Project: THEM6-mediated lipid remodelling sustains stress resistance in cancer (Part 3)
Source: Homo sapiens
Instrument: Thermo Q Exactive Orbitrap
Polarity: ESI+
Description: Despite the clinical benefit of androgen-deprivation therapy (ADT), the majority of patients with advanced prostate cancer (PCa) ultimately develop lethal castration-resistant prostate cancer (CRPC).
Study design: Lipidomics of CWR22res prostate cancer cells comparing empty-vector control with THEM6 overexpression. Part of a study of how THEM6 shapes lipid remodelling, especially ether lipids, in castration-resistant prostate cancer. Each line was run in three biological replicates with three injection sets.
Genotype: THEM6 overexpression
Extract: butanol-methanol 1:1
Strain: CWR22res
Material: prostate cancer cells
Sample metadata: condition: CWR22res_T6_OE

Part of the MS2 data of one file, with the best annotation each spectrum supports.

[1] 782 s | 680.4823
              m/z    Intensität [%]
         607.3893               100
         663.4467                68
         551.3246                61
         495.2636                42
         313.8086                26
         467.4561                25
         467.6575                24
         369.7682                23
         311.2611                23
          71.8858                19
No confident match or formula.

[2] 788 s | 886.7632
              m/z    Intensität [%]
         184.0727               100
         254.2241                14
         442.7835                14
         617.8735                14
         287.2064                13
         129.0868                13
ether phosphatidylcholine; PC O-44:1; C52H104NO7P; [M+H]+.
Annotated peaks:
- 184.0727: C5H15NO4P+

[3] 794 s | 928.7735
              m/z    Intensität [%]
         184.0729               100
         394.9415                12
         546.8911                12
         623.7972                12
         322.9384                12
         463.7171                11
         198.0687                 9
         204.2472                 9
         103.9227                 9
phosphatidylcholine; PC 46:1; C54H106NO8P; [M+H]+. Only the total of carbons and double bonds is known.
Annotated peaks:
- 184.0729: C5H15NO4P+

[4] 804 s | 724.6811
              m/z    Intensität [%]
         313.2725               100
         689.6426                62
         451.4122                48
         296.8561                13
C45H90NO5+; most likely C45H86O5 as [M+NH4]+. No structure assigned.
Annotated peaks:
- 689.6426: C45H85O4+ loss of H2O + NH3
- 451.4122: C29H55O3+
- 313.2725: C19H37O3+

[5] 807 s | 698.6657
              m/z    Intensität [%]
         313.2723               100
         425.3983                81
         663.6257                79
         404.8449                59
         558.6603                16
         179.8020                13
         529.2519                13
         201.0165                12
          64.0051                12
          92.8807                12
Fragments are those of a diacylglycerol. Mass fits DG 16:0_24:0, C43H84O5, as [M+NH4]+.
Annotated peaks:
- 663.6257: C43H83O4+ loss of H2O + NH3
- 425.3983: C27H53O3+
- 313.2723: C19H37O3+

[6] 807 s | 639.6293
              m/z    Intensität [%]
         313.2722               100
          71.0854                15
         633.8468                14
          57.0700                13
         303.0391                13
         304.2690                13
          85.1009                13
The ion is C41H83O4+. Class: Glycerolipids.
Annotated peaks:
- 313.2722: C19H37O3+
- 85.1009: C6H13+
- 71.0854: C5H11+
- 57.0700: C4H9+

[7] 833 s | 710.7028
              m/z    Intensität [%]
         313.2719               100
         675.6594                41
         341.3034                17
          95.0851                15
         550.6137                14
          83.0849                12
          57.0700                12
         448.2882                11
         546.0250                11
C45H92NO4+; most likely C45H88O4 as [M+NH4]+. No structure assigned.
Annotated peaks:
- 341.3034: C21H41O3+
- 313.2719: C19H37O3+
- 95.0851: C7H11+
- 83.0849: C6H11+
- 57.0700: C4H9+

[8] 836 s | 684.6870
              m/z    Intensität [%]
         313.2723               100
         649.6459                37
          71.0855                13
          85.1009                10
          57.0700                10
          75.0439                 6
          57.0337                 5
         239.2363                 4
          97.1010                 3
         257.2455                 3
The ion is C43H90NO4+. Class: Glycerolipids.
Annotated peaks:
- 649.6459: C43H85O3+ loss of H2O + NH3
- 313.2723: C19H37O3+
- 239.2363: C16H31O+
- 85.1009: C6H13+
- 75.0439: C3H7O2+
- 71.0855: C5H11+
- 57.0700: C4H9+
- 57.0337: C3H5O+

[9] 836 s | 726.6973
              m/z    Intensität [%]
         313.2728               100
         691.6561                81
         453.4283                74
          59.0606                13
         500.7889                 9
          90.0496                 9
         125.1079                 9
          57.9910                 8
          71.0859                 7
Head-group and chain ions give diacylglycerol: DG 16:0_26:0, C45H88O5, [M+NH4]+.
Annotated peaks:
- 691.6561: C45H87O4+ loss of H2O + NH3
- 453.4283: C29H57O3+
- 313.2728: C19H37O3+
- 71.0859: C5H11+

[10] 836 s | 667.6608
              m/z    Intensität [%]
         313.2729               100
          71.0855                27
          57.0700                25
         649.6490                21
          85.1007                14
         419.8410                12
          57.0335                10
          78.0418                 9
The ion is C43H87O4+. Class: Glycerolipids.
Annotated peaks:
- 649.6490: C43H85O3+ loss of H2O
- 313.2729: C19H37O3+
- 85.1007: C6H13+
- 71.0855: C5H11+
- 57.0700: C4H9+
- 57.0335: C3H5O+

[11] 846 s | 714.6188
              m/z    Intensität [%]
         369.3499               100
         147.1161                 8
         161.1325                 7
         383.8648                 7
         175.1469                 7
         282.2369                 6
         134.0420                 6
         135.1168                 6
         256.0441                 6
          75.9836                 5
cholesteryl ester; CE 22:6; C49H76O2; [M+NH4]+. Double-bond position and branching are not determined.
Annotated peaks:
- 369.3499: C27H45+
- 175.1469: C13H19+
- 161.1325: C12H17+
- 147.1161: C11H15+
- 135.1168: C10H15+

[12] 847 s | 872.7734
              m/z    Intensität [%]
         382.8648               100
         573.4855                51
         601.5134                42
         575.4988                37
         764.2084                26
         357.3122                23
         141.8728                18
Level 3: TG 52:4 | C55H98O6 | [M+NH4]+. Sum composition; the individual chains are not resolved.
Annotated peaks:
- 575.4988: C37H67O4+
- 573.4855: C37H65O4+

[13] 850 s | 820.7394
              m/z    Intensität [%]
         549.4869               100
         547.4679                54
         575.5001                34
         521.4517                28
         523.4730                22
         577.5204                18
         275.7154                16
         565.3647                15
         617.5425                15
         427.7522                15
Level 3: TG 48:2 | C51H94O6 | [M+NH4]+. Sum composition; the individual chains are not resolved.
Annotated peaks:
- 575.5001: C37H67O4+
- 549.4869: C35H65O4+
- 547.4679: C35H63O4+

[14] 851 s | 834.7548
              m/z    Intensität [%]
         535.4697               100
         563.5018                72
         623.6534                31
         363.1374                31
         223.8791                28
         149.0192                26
The ion is C52H100NO6+. Class: Glycerolipids.
Annotated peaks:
- 563.5018: C36H67O4+
- 535.4697: C34H63O4+

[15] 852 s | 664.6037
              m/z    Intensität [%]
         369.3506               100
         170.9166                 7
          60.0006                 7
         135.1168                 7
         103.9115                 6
Lipid: CE 18:3 (C45H74O2, [M+NH4]+). The chain is known only by its carbons and double bonds.
Annotated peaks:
- 369.3506: C27H45+
- 135.1168: C10H15+

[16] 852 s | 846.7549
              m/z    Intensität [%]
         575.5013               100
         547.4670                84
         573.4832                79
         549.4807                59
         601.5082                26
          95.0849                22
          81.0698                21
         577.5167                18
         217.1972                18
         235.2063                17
triacylglycerol; TG 50:3; C53H96O6; [M+NH4]+.
Annotated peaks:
- 577.5167: C37H69O4+
- 575.5013: C37H67O4+
- 573.4832: C37H65O4+
- 95.0849: C7H11+
- 81.0698: C6H9+

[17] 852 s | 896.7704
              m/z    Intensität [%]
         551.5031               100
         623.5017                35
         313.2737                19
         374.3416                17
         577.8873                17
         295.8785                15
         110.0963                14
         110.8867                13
The ion is C57H102NO6+. Class: Glycerolipids.
Annotated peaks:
- 623.5017: C41H67O4+
- 551.5031: C35H67O4+
- 374.3416: C25H44NO+
- 313.2737: C19H37O3+

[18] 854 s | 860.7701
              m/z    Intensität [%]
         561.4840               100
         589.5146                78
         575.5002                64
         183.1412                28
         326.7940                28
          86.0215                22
The ion is C54H102NO6+. Class: Glycerolipids.
Annotated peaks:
- 589.5146: C38H69O4+
- 575.5002: C37H67O4+
- 561.4840: C36H65O4+

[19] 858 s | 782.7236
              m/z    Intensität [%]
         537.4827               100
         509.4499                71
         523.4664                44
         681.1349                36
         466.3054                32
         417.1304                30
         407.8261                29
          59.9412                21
[M+NH4]+ of TG 45:0, C48H92O6 (rule-based lipid annotation). Sum composition; the individual chains are not resolved.

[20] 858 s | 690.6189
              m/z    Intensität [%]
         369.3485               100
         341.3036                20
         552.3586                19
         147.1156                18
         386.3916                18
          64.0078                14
Fragments are those of a cholesteryl ester. Mass fits CE 20:4, C47H76O2, as [M+NH4]+.
Annotated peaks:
- 147.1156: C11H15+
